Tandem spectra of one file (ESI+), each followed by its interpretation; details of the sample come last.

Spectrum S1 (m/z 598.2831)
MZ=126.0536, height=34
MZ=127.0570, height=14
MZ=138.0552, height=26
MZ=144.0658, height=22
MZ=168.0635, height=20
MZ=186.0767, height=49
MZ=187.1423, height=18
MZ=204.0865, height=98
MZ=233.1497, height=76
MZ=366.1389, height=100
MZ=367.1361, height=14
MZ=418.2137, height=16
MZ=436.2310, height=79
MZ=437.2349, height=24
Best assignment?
Ion C24H44N3O14+, likely [M+H]+ of C24H43N3O14; structure open. (p = 0.95). RT = 0.6 min.
Peaks:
  367.1361 C13H23N2O10+
  366.1389 C14H24NO10+
  233.1497 C10H21N2O4+
  204.0865 C8H14NO5+
  187.1423 C9H19N2O2+
  186.0767 C8H12NO4+
  144.0658 C6H10NO3+
  138.0552 C7H8NO2+
  126.0536 C6H8NO2+
Chance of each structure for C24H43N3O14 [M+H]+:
  CCC(C)C(NC(=O)C(N)C(C)OC1OC(CO)C(O)C(OC2OC(CO)C(O)C(O)C2O)C1NC(C)=O)C(=O)O (in silico): 0.11
  CC(=O)NC1C(OC(C)C(N)C(=O)NC(CC(C)C)C(=O)O)OC(CO)C(O)C1OC1OC(CO)C(O)C(O)C1O (in silico): 0.04
  something else: 0.85

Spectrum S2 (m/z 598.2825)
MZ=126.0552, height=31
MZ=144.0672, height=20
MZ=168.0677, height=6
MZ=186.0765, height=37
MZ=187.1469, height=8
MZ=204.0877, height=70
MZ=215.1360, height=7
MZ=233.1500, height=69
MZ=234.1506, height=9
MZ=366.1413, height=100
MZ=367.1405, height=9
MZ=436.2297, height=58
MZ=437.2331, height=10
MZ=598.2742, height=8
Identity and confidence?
Ion C24H44N3O14+, likely [M+H]+ of C24H43N3O14; structure open. Class: Organooxygen compounds. (p = 0.97). RT = 0.6 min.
Peaks:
  598.2742 C24H44N3O14+ (precursor)
  436.2297 C18H34N3O9+
  366.1413 C14H24NO10+
  233.1500 C10H21N2O4+
  204.0877 C8H14NO5+
  187.1469 C14H19+
  186.0765 C8H12NO4+
  126.0552 C6H8NO2+
Chance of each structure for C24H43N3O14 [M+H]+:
  CCC(C)C(NC(=O)C(N)C(C)OC1OC(CO)C(O)C(OC2OC(CO)C(O)C(O)C2O)C1NC(C)=O)C(=O)O (in silico): 0.11
  CC(=O)NC1C(OC(C)C(N)C(=O)NC(CC(C)C)C(=O)O)OC(CO)C(O)C1OC1OC(CO)C(O)C(O)C1O (in silico): 0.04
  something else: 0.85

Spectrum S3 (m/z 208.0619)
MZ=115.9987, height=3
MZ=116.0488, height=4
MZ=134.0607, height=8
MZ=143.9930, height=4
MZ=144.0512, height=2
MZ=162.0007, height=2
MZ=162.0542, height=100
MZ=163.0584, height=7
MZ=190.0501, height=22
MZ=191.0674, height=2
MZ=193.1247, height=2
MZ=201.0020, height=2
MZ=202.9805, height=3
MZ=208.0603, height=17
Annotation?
Ion C10H10NO4+, likely [M+H]+ of C10H9NO4; structure open. (p = 0.95). RT = 1.6 min.
Peaks:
  208.0603 C10H10NO4+ (precursor)
  190.0501 C10H8NO3+
  162.0542 C9H8NO2+
  134.0607 C8H8NO+
  116.0488 C8H6N+
Chance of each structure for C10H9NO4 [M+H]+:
  2-(6-hydroxy-2-oxo-1,3-dihydroindol-3-yl)acetic acid, O=C(O)CC1C(=O)Nc2cc(O)ccc21: 0.08
  2-(7-hydroxy-2-oxo-1,3-dihydroindol-3-yl)acetic acid, O=C(O)CC1C(=O)Nc2c(O)cccc21: 0.07
  2-(5-hydroxy-2-oxo-1,3-dihydroindol-3-yl)acetic acid, O=C(O)CC1C(=O)Nc2ccc(O)cc21 (in silico): 0.05
  something else: 0.80

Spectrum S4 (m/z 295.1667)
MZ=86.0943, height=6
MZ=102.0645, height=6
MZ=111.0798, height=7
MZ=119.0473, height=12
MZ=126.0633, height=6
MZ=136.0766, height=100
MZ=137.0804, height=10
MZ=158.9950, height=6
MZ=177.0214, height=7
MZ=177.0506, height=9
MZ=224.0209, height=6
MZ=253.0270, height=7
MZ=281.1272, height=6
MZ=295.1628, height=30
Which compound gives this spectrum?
Ion C15H23N2O4+, likely [M+H]+ of C15H22N2O4; structure open. (p = 0.98). RT = 1.9 min.
Peaks:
  295.1628 C15H23N2O4+ (precursor)
  136.0766 C8H10NO+
  111.0798 C7H11O+

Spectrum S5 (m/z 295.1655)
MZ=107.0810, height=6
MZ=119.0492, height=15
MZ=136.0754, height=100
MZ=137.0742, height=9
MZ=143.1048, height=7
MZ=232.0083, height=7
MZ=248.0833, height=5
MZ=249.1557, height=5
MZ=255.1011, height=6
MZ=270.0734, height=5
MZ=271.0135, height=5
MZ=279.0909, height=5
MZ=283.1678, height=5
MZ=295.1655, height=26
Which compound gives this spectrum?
Ion C15H23N2O4+, likely [M+H]+ of C15H22N2O4; structure open. Class: Carboxylic acids and derivatives. (p = 0.93). RT = 1.9 min.
Peaks:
  295.1655 C15H23N2O4+ (precursor)
  136.0754 C8H10NO+
  119.0492 C8H7O+
  107.0810 C3H11N2O2+

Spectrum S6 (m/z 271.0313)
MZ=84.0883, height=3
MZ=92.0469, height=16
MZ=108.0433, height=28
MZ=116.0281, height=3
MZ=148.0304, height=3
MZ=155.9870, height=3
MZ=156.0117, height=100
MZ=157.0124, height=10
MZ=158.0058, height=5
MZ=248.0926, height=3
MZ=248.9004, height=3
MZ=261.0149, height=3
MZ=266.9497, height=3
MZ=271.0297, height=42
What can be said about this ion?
Level 3: C9H10N4O2S2 | [M+H]+ | sulfamethizole or isomer | c1cc(S(=O)(=O)Nc2nnc(C)s2)ccc1N. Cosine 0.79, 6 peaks. RT = 2.2 min.
Peaks:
  271.0297 C9H11N4O2S2+ (precursor)
  156.0117 C6H6NO2S+
  116.0281 C3H6N3S+
  108.0433 C6H6NO+

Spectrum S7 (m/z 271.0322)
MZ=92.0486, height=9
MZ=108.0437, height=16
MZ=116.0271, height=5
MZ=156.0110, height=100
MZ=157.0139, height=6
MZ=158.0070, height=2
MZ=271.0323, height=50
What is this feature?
Level 2: sulfamethizole | C9H10N4O2S2 | [M+H]+ | Cc1nnc(NS(=O)(=O)c2ccc(N)cc2)s1. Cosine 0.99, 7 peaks. RT = 2.2 min.
Peaks:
  271.0323 C9H11N4O2S2+ (precursor)
  156.0110 C6H6NO2S+ (*S(=O)(=O)c1ccc(N)cc1)
  116.0271 C3H6N3S+
  108.0437 C6H6NO+
  92.0486 C6H6N+ (*c1ccc(N)cc1)

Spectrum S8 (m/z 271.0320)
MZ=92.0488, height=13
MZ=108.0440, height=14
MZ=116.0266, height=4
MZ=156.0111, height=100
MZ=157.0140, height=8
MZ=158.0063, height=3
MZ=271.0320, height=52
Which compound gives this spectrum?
[M+H]+ of sulfamethizole (C9H10N4O2S2); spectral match. O=S(=O)(Nc1nnc(C)s1)c1ccc(N)cc1. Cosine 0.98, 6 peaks. RT = 2.2 min.
Peaks:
  271.0320 C9H11N4O2S2+ (precursor)
  156.0111 C6H6NO2S+ (*S(=O)(=O)c1ccc(N)cc1)
  116.0266 C3H6N3S+
  108.0440 C6H6NO+
  92.0488 C6H6N+ (*c1ccc(N)cc1)

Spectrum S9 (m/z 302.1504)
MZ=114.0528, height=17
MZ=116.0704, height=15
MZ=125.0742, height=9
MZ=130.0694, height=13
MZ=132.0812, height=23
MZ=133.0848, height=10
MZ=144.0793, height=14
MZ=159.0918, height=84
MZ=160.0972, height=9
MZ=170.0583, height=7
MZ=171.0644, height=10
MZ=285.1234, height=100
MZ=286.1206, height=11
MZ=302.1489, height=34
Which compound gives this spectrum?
[M+H]+ of C16H19N3O3. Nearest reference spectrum trp-pro, NC(Cc1c[nH]c2ccccc12)C(=O)N1CCCC1C(=O)O; the fit is partial, so an isomer is as likely. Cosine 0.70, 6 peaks. RT = 2.3 min.
Peaks:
  302.1489 C16H20N3O3+ (precursor)
  285.1234 C16H17N2O3+
  170.0583 C11H8NO+
  159.0918 C10H11N2+
  144.0793 C10H10N+
  132.0812 C9H10N+

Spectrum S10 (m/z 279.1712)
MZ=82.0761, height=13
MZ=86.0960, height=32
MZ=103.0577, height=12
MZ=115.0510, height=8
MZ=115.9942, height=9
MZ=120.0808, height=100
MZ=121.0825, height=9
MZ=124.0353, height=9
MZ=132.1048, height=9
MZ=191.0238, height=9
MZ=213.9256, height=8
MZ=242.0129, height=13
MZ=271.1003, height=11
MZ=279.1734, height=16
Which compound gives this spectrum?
Ion C15H23N2O3+, likely [M+H]+ of C15H22N2O3; structure open. (p = 0.97). RT = 2.5 min.
Peaks:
  120.0808 C8H10N+
  115.0510 C4H7N2O2+
  86.0960 C5H12N+
Chance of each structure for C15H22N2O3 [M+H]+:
  H-Phe-Leu-OH, CC(C)CC(NC(=O)C(N)Cc1ccccc1)C(=O)O: 0.04
  H-Leu-Phe-OH, CC(C)CC(N)C(=O)NC(Cc1ccccc1)C(=O)O: 0.03
  Phenylalanylisoleucine, CCC(C)C(NC(=O)C(N)Cc1ccccc1)C(=O)O: 0.03
  something else: 0.90

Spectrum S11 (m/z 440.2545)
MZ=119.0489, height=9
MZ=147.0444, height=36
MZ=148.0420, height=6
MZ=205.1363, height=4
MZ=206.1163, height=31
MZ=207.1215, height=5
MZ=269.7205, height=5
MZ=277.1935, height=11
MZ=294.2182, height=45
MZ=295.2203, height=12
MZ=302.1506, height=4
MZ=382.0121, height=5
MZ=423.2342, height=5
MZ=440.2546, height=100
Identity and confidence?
Ion C25H34N3O4+, likely [M+H]+ of C25H33N3O4; structure open. Class: Cinnamic acids and derivatives. (p = 0.92). RT = 2.5 min.
Peaks:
  440.2546 C25H34N3O4+ (precursor)
  302.1506 C16H20N3O3+
  294.2182 C16H28N3O2+
  277.1935 C21H25+
  206.1163 C12H16NO2+
  147.0444 C9H7O2+
  119.0489 C8H7O+
Chance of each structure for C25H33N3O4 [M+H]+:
  NCCCCN(CCCNC(=O)CCc1ccc(O)cc1)C(=O)C=Cc1ccc(O)cc1 (in silico): 0.13
  O=C(C=Cc1ccc(O)cc1)NCCCCNCCCNC(=O)CCc1ccc(O)cc1 (in silico): 0.09
  something else: 0.78

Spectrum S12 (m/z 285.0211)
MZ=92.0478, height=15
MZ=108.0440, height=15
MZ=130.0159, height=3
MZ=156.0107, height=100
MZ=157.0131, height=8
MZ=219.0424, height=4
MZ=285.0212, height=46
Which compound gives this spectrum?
Level 2: Sulfachloropyridazine | C10H9ClN4O2S | [M+H]+ | Nc1ccc(S(=O)(=O)Nc2ccc(Cl)nn2)cc1 The isomer Sulfaclozine (Nc1ccc(S(=O)(=O)Nc2cncc(Cl)n2)cc1) fits about as well. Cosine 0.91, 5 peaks. RT = 2.5 min.
Peaks:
  285.0212 C10H10ClN4O2S+ (precursor)
  156.0107 C6H6NO2S+
  130.0159 C4H5ClN3+
  108.0440 C6H6NO+
  92.0478 C6H6N+

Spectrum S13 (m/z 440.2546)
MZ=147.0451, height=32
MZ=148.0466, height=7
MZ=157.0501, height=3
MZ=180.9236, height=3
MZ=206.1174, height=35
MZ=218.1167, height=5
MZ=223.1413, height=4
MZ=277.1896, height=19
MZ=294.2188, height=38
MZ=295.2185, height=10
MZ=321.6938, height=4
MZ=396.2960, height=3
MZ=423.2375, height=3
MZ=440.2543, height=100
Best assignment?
Ion C25H34N3O4+, likely [M+H]+ of C25H33N3O4; structure open. Class: Cinnamic acids and derivatives. (p = 0.93). RT = 2.5 min.
Peaks:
  440.2543 C25H34N3O4+ (precursor)
  295.2185 C20H27N2+
  277.1896 C16H25N2O2+
  218.1167 C13H16NO2+
  206.1174 C12H16NO2+
  157.0501 C7H9O4+
  147.0451 C9H7O2+
Chance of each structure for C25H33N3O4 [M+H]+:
  NCCCCN(CCCNC(=O)CCc1ccc(O)cc1)C(=O)C=Cc1ccc(O)cc1 (in silico): 0.13
  O=C(C=Cc1ccc(O)cc1)NCCCCNCCCNC(=O)CCc1ccc(O)cc1 (in silico): 0.09
  something else: 0.78

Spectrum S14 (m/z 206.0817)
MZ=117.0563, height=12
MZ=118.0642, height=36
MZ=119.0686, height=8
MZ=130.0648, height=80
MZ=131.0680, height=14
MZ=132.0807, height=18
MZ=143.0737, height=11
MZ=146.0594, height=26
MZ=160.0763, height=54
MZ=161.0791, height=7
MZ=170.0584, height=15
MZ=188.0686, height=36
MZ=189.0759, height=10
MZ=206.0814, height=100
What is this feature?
[M+H]+, C11H11NO3, O=C(O)C(O)Cc1c[nH]c2ccccc12, Indolelactic acid [level 2]. RT = 2.5 min.
Peaks:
  206.0814 C11H12NO3+ (precursor)
  188.0686 C11H10NO2+
  170.0584 C11H8NO+
  160.0763 C10H10NO+
  146.0594 C9H8NO+
  132.0807 C9H10N+ (*Cc1c[nH]c2ccccc12)
  130.0648 C9H8N+ indolylmethyl (quinolinium)
  118.0642 C8H8N+ (*c1c[nH]c2ccccc12)

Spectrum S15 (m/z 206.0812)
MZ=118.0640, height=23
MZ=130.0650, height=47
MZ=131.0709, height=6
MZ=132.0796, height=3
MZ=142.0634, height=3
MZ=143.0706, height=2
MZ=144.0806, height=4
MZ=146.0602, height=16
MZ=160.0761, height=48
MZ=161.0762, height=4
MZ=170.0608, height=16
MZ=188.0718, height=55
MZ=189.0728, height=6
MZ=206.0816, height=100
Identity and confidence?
Level 2: Indolelactic acid | C11H11NO3 | [M+H]+ | O=C(O)C(O)Cc1c[nH]c2ccccc12. RT = 2.6 min.
Peaks:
  206.0816 C11H12NO3+ (precursor)
  188.0718 C11H10NO2+
  170.0608 C11H8NO+
  160.0761 C10H10NO+
  146.0602 C9H8NO+
  144.0806 C10H10N+
  142.0634 C10H8N+
  132.0796 C9H10N+ (*Cc1c[nH]c2ccccc12)
  130.0650 C9H8N+ indolylmethyl (quinolinium)
  118.0640 C8H8N+ (*c1c[nH]c2ccccc12)

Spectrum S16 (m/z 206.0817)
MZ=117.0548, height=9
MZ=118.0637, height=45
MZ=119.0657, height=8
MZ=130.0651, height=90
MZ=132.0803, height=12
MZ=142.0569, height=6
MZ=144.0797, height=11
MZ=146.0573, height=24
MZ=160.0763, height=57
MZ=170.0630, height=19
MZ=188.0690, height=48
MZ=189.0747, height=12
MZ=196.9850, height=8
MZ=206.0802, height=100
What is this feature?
Level 2: Indolelactic acid | C11H11NO3 | [M+H]+ | O=C(O)C(O)Cc1c[nH]c2ccccc12. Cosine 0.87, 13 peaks. RT = 2.6 min.
Peaks:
  206.0802 C11H12NO3+ (precursor)
  188.0690 C11H10NO2+
  160.0763 C10H10NO+
  144.0797 C10H10N+
  132.0803 C9H10N+ (*Cc1c[nH]c2ccccc12)
  130.0651 C9H8N+ indolylmethyl (quinolinium)
  118.0637 C8H8N+ (*c1c[nH]c2ccccc12)

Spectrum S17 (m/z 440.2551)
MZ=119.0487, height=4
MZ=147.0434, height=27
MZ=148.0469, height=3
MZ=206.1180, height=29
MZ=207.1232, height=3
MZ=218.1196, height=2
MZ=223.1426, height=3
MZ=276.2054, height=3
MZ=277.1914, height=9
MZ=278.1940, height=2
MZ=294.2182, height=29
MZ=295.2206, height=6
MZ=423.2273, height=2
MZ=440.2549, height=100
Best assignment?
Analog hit: Dicoumaroyl Spermidine | O=C(C=Cc1ccc(O)cc1)NCCCCNCCCNC(=O)C=Cc1ccc(O)cc1 | [M+H]+ | delta +2.0157 | +H2. So [M+H]+ of C25H33N3O4. Reads as two more hydrogens (a reduced form). Treat the relationship as a lead only. RT = 2.7 min.
Peaks:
  440.2549 C25H34N3O4+ (precursor)
  423.2273 C25H31N2O4+
  294.2182 C16H28N3O2+
  277.1914 C16H25N2O2+
  276.2054 C16H26N3O+
  223.1426 C12H19N2O2+
  206.1180 C12H16NO2+
  147.0434 C9H7O2+
  119.0487 C8H7O+

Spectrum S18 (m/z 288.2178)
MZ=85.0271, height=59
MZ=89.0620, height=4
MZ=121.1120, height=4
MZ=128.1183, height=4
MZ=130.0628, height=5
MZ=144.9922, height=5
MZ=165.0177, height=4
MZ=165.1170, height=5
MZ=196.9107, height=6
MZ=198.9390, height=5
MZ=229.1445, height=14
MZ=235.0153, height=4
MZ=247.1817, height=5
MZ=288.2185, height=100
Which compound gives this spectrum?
Composition C15H30NO4+; not identified further. (p = 0.99). RT = 3.6 min.
Peaks:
  288.2185 C15H30NO4+ (precursor)
  229.1445 C12H21O4+
  85.0271 C4H5O2+

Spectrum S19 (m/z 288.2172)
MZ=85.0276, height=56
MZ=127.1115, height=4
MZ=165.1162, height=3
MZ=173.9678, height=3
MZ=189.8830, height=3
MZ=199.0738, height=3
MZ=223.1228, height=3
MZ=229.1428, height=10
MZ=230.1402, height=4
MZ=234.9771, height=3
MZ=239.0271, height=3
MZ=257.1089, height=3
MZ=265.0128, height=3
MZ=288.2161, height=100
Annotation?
Composition C15H30NO4+; not identified further. Class: Fatty Acyls. (p = 0.99). RT = 3.6 min.
Peaks:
  288.2161 C15H30NO4+ (precursor)
  230.1402 C11H20NO4+
  229.1428 C12H21O4+
  127.1115 C8H15O+
  85.0276 C4H5O2+

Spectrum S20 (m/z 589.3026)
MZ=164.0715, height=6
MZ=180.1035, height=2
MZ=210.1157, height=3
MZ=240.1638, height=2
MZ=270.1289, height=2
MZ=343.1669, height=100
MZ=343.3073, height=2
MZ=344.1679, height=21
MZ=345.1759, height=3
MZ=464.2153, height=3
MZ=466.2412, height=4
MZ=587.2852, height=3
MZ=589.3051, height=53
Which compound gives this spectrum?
Ion C33H41N4O6+, likely [M+H]+ of C33H40N4O6; structure open. (p = 0.94). RT = 3.6 min.
Peaks:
  589.3051 C33H41N4O6+ (precursor)
  164.0715 C9H10NO2+
Chance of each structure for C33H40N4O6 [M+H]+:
  C=CC1=C(C)C(CC2=NC(=Cc3[nH]c(CC4NC(=O)C(C)=C4CC)c(C)c3CCC(=O)O)C(CCC(=O)O)=C2C)NC1=O: 0.42
  something else: 0.58

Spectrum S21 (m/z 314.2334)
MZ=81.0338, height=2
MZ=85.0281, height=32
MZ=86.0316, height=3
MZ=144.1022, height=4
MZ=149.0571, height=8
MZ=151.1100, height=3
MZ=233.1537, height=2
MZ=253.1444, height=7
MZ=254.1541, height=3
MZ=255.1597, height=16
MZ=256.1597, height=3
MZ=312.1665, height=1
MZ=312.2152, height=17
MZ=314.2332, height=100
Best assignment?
CAR 10:1, C17H31NO4, [M+H]+; acylcarnitine by its class-specific fragments. RT = 4.0 min.
Peaks:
  314.2332 C17H32NO4+ (precursor)
  255.1597 C14H23O4+
  233.1537 C15H21O2+
  151.1100 C10H15O+
  144.1022 C7H14NO2+
  85.0281 C4H5O2+
  81.0338 C5H5O+

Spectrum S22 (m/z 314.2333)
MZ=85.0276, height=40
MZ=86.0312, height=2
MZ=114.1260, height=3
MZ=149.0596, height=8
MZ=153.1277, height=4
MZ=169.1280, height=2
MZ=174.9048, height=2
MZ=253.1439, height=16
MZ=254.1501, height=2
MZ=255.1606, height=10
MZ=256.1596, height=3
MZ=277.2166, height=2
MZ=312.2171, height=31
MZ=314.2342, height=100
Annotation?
acylcarnitine; CAR 10:1; C17H31NO4; [M+H]+. RT = 4.0 min.
Peaks:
  314.2342 C17H32NO4+ (precursor)
  255.1606 C14H23O4+
  153.1277 C10H17O+
  149.0596 C9H9O2+
  114.1260 C7H16N+
  85.0276 C4H5O2+

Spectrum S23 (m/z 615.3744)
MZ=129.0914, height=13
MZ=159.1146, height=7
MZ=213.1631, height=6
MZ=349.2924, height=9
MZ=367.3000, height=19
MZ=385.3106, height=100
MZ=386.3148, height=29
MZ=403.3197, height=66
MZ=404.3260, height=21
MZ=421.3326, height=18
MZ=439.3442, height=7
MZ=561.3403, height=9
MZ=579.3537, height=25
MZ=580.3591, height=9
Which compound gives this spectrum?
Ion C32H55O11+, likely [M+H]+ of C32H54O11; structure open. (p = 0.97). RT = 4.1 min.
Peaks:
  579.3537 C32H51O9+
  561.3403 C32H49O8+
  439.3442 C26H47O5+
  421.3326 C26H45O4+
  403.3197 C26H43O3+
  385.3106 C26H41O2+
  349.2924 C19H41O5+
  213.1631 C16H21+
  129.0914 C7H13O2+

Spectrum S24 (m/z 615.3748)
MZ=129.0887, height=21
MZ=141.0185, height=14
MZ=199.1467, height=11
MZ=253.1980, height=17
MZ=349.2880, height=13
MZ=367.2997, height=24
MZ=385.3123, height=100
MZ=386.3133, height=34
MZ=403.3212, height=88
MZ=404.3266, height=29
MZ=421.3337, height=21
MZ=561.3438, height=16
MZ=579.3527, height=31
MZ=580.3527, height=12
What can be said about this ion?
Ion C32H55O11+, likely [M+H]+ of C32H54O11; structure open. (p = 0.96). RT = 4.1 min.
Peaks:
  579.3527 C32H51O9+
  561.3438 C32H49O8+
  421.3337 C26H45O4+
  403.3212 C26H43O3+
  385.3123 C26H41O2+
  199.1467 C15H19+
  141.0185 C6H5O4+

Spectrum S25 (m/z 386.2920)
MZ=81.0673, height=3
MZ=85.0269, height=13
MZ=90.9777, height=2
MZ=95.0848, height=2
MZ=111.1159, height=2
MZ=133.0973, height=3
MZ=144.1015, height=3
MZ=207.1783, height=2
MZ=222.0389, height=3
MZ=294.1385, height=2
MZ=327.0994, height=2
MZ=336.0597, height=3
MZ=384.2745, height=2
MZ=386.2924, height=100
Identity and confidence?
CAR 14:1;O, C21H39NO5, [M+H]+; acylcarnitine by its class-specific fragments. RT = 4.1 min.
Peaks:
  386.2924 C21H40NO5+ (precursor)
  144.1015 C7H14NO2+
  111.1159 C8H15+
  95.0848 C7H11+
  85.0269 C4H5O2+

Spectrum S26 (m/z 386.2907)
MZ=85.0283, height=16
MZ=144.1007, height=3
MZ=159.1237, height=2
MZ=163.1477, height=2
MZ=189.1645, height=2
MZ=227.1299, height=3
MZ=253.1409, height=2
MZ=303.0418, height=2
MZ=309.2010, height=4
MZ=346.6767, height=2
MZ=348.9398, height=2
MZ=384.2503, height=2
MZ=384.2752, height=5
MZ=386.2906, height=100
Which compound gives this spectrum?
Fragments are those of a acylcarnitine. Mass fits CAR 14:1;O, C21H39NO5, as [M+H]+. RT = 4.2 min.
Peaks:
  386.2906 C21H40NO5+ (precursor)
  189.1645 C14H21+
  163.1477 C12H19+
  144.1007 C7H14NO2+
  85.0283 C4H5O2+

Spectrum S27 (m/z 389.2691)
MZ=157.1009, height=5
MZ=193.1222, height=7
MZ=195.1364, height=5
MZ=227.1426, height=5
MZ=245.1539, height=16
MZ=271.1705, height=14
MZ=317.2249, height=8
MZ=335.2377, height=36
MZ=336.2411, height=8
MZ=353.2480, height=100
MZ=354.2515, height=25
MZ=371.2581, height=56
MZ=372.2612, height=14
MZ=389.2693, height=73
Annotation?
Composition C24H37O4+; not identified further. Possibly formed in the source. (p = 1.00). RT = 4.2 min.
Peaks:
  389.2693 C24H37O4+ (precursor)
  371.2581 C24H35O3+
  353.2480 C24H33O2+
  335.2377 C24H31O+
  317.2249 C24H29+
  271.1705 C18H23O2+
  245.1539 C16H21O2+
  227.1426 C16H19O+
  195.1364 C12H19O2+
  193.1222 C12H17O2+
  157.1009 C12H13+

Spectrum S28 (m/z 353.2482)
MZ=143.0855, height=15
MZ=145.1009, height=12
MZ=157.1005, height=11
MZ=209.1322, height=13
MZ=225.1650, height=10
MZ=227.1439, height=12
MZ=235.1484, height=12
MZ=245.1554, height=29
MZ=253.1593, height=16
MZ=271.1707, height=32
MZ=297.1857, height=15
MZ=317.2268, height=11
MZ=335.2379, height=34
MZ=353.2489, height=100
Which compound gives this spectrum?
Composition C24H33O2+; not identified further. Possibly formed in the source. (p = 1.00). RT = 4.2 min.
Peaks:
  353.2489 C24H33O2+ (precursor)
  335.2379 C24H31O+
  317.2268 C24H29+
  297.1857 C20H25O2+
  271.1707 C18H23O2+
  253.1593 C18H21O+
  245.1554 C16H21O2+
  235.1484 C18H19+
  227.1439 C16H19O+
  225.1650 C17H21+
  209.1322 C16H17+
  157.1005 C12H13+
  145.1009 C11H13+
  143.0855 C11H11+

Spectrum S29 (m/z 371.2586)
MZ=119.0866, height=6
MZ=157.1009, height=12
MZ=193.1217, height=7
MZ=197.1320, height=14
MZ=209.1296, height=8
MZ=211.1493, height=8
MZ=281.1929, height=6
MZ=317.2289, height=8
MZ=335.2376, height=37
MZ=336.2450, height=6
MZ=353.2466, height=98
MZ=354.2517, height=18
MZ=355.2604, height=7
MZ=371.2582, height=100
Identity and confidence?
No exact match. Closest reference: a known compound, CC(CCC(=O)O)C1CCC2C3CC(=O)C4CC(O)CCC4(C)C3CCC12C ([M+H-H2O]+ 373.2737), shifted by -2.0157 (-H2). Ion formula C24H35O3+. Treat the relationship as a lead only. May be an in-source fragment of S27. RT = 4.2 min.
Peaks:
  371.2582 C24H35O3+ (precursor)
  353.2466 C24H33O2+
  335.2376 C24H31O+
  317.2289 C24H29+
  211.1493 C16H19+
  197.1320 C15H17+
  157.1009 C12H13+
  119.0866 C9H11+

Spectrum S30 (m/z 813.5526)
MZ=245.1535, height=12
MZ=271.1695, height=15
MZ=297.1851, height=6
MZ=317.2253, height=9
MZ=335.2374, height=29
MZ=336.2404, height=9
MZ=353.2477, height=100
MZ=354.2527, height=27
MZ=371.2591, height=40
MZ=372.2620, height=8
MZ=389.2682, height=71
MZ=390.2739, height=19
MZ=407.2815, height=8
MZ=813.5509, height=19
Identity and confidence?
Composition C48H77O10+; not identified further. (p = 1.00). RT = 4.2 min.
Peaks:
  813.5509 C48H77O10+ (precursor)
  407.2815 C24H39O5+
  389.2682 C24H37O4+
  371.2591 C24H35O3+
  353.2477 C24H33O2+
  335.2374 C24H31O+
  317.2253 C24H29+
  297.1851 C20H25O2+
  271.1695 C18H23O2+
  245.1535 C16H21O2+

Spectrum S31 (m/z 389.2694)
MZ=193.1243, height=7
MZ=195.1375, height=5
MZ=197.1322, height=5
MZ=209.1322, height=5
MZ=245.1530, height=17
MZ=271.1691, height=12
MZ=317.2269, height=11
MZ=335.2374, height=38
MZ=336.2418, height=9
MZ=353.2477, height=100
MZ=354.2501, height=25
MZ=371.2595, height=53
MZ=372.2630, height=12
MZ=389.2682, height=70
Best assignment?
Composition C24H37O4+; not identified further. Possibly formed in the source. (p = 1.00). RT = 4.2 min.
Peaks:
  389.2682 C24H37O4+ (precursor)
  371.2595 C24H35O3+
  353.2477 C24H33O2+
  335.2374 C24H31O+
  317.2269 C24H29+
  271.1691 C18H23O2+
  245.1530 C16H21O2+
  209.1322 C16H17+
  197.1322 C15H17+
  195.1375 C12H19O2+

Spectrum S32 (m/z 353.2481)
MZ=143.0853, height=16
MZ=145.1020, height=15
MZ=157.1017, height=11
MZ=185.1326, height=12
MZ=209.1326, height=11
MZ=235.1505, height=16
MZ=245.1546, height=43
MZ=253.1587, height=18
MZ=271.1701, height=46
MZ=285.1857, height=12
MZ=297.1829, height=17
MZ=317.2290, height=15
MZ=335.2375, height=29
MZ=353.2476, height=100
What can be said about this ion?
Composition C24H33O2+; not identified further. Possibly formed in the source. (p = 1.00). RT = 4.2 min.
Peaks:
  353.2476 C24H33O2+ (precursor)
  335.2375 C24H31O+
  317.2290 C24H29+
  297.1829 C20H25O2+
  285.1857 C19H25O2+
  271.1701 C18H23O2+
  253.1587 C18H21O+
  245.1546 C16H21O2+
  209.1326 C16H17+
  185.1326 C14H17+
  157.1017 C12H13+
  145.1020 C11H13+
  143.0853 C11H11+

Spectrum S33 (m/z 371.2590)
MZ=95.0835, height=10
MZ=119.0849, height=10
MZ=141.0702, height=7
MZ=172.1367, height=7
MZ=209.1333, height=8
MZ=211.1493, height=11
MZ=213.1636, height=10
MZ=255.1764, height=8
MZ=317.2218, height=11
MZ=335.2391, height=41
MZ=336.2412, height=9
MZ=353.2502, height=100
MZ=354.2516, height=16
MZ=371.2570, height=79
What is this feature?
Composition C24H35O3+; not identified further. Class: Steroids and steroid derivatives. Possibly formed in the source. (p = 1.00). RT = 4.2 min.
Peaks:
  371.2570 C24H35O3+ (precursor)
  353.2502 C24H33O2+
  335.2391 C24H31O+
  255.1764 C18H23O+
  213.1636 C16H21+
  211.1493 C16H19+
  209.1333 C16H17+
  141.0702 C11H9+
  119.0849 C9H11+

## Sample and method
Sample origin: Homo sapiens
Instrument: impact
This injection: time: day 2; method: C18 reverse phase, ESI positive, Maxis Impact HD; clinical group: healthy; extract: ethanol-water (9:1); material: feces
Project: Malawi Legume Study
